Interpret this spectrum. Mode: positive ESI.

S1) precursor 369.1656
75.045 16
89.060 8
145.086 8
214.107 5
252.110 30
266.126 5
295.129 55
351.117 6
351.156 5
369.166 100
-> Best ion formula, uncertain: C17H25N2O7+. RT 2.8 min.
Annotated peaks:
369.166: C17H25N2O7+ precursor
351.156: C17H23N2O6+ (H2O lost)
295.129: C14H19N2O5+ (C3H6O2 lost)
252.110: C12H16N2O4+•
214.107: C10H16NO4+ (C7H9NO3 lost)
89.060: C4H9O2+
75.045: C3H7O2+

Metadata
Species named by the depositors: Bacillariophyta
Mass spectrometer: Q Exactive
Preparation in this study: Culture extracts concentrated by PPL solid-phase extraction; analysed on a Q Exactive LC-MS.
Sample metadata: extract: PPL solid-phase extraction
Project: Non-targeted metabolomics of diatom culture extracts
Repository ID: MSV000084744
